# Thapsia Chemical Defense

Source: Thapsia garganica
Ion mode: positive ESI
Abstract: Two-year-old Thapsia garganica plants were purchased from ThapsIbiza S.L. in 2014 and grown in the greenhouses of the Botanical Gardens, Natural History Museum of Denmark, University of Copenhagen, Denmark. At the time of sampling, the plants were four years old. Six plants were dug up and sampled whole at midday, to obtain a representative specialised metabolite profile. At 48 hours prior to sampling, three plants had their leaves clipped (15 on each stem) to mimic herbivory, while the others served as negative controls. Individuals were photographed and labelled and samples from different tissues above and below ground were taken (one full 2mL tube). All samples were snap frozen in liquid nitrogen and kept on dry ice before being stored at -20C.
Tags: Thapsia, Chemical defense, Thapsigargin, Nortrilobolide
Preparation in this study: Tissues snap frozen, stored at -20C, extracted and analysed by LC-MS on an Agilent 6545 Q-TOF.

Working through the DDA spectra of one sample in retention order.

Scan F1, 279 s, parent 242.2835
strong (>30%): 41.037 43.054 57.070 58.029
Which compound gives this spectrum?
The ion is C16H36N+. Class: Organonitrogen compounds.
Peak assignments: m/z 41.037 C3H5+ | m/z 43.054 C3H7+ | m/z 57.070 C4H9+

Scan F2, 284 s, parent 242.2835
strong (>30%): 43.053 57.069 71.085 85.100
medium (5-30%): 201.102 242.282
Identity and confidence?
The ion is C16H36N+. Class: Organonitrogen compounds.
Peak assignments: m/z 43.053 C3H7+ | m/z 57.069 C4H9+ | m/z 71.085 C5H11+ | m/z 85.100 C6H13+ | m/z 242.282 C16H36N+ precursor

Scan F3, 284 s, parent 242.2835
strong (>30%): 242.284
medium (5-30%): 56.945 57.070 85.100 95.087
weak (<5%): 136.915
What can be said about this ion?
The ion is C16H36N+. Class: Organonitrogen compounds.
Peak assignments: m/z 57.070 C4H9+ | m/z 85.100 C6H13+ | m/z 242.284 C16H36N+ precursor

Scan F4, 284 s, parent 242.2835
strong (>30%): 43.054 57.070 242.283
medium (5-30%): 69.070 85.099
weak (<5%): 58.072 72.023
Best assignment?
The ion is C16H36N+. Class: Organonitrogen compounds.
Peak assignments: m/z 43.054 C3H7+ | m/z 57.070 C4H9+ | m/z 69.070 C5H9+ | m/z 242.283 C16H36N+ precursor

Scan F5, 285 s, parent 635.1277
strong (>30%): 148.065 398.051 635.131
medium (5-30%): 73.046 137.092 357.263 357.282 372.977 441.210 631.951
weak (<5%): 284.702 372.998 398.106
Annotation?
No confident match or formula.

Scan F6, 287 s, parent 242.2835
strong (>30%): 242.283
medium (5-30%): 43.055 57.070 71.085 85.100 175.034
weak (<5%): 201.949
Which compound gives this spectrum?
The ion is C16H36N+. Class: Organonitrogen compounds.
Peak assignments: m/z 57.070 C4H9+ | m/z 71.085 C5H11+ | m/z 85.100 C6H13+ | m/z 242.283 C16H36N+ precursor

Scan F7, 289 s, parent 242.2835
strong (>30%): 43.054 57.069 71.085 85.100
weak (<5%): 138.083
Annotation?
The ion is C16H36N+. Class: Organonitrogen compounds.
Peak assignments: m/z 43.054 C3H7+ | m/z 57.069 C4H9+ | m/z 71.085 C5H11+

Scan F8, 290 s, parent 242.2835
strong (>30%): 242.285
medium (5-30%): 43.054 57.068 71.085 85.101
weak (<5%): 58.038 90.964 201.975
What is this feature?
The ion is C16H36N+. Class: Organonitrogen compounds.
Peak assignments: m/z 43.054 C3H7+ | m/z 71.085 C5H11+ | m/z 85.101 C6H13+ | m/z 242.285 C16H36N+ precursor

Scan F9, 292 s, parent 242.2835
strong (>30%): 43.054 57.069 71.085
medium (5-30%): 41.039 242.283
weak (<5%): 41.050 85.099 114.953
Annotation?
The ion is C16H36N+. Class: Organonitrogen compounds.
Peak assignments: m/z 41.039 C3H5+ | m/z 43.054 C3H7+ | m/z 57.069 C4H9+ | m/z 71.085 C5H11+ | m/z 242.283 C16H36N+ precursor

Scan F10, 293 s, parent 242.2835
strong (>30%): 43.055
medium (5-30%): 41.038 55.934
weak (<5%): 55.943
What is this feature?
The ion is C16H36N+. Class: Organonitrogen compounds.
Peak assignments: m/z 41.038 C3H5+ | m/z 43.055 C3H7+

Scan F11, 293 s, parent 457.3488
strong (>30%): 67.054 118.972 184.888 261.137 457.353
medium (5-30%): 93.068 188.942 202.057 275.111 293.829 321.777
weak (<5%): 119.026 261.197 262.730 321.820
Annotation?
No annotation.

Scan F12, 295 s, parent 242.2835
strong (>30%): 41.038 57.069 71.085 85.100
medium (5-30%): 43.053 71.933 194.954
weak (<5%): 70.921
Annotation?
The ion is C16H36N+. Class: Organonitrogen compounds.
Peak assignments: m/z 41.038 C3H5+ | m/z 43.053 C3H7+ | m/z 57.069 C4H9+ | m/z 71.085 C5H11+ | m/z 85.100 C6H13+

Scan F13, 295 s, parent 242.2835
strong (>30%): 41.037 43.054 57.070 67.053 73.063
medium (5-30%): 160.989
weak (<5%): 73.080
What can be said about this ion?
The ion is C16H36N+. Class: Organonitrogen compounds.
Peak assignments: m/z 41.037 C3H5+ | m/z 43.054 C3H7+ | m/z 57.070 C4H9+

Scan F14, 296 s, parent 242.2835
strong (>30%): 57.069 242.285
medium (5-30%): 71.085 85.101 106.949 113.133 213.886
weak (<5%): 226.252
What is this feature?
The ion is C16H36N+. Class: Organonitrogen compounds.
Peak assignments: m/z 57.069 C4H9+ | m/z 71.085 C5H11+ | m/z 85.101 C6H13+ | m/z 113.133 C8H17+ | m/z 242.285 C16H36N+ precursor

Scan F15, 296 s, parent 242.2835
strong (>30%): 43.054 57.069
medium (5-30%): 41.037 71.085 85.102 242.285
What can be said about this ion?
The ion is C16H36N+. Class: Organonitrogen compounds.
Peak assignments: m/z 43.054 C3H7+ | m/z 57.069 C4H9+ | m/z 71.085 C5H11+ | m/z 85.102 C6H13+ | m/z 242.285 C16H36N+ precursor

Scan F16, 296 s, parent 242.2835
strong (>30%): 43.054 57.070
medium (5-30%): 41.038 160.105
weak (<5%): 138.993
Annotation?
The ion is C16H36N+. Class: Organonitrogen compounds.
Peak assignments: m/z 41.038 C3H5+ | m/z 43.054 C3H7+ | m/z 57.070 C4H9+

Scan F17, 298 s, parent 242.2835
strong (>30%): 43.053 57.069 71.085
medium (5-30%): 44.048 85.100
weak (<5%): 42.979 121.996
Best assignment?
The ion is C16H36N+. Class: Organonitrogen compounds.
Peak assignments: m/z 43.053 C3H7+ | m/z 57.069 C4H9+ | m/z 71.085 C5H11+ | m/z 85.100 C6H13+

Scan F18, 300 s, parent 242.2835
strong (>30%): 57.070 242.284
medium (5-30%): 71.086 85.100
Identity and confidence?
The ion is C16H36N+. Class: Organonitrogen compounds.
Peak assignments: m/z 57.070 C4H9+ | m/z 71.086 C5H11+ | m/z 85.100 C6H13+ | m/z 242.284 C16H36N+ precursor
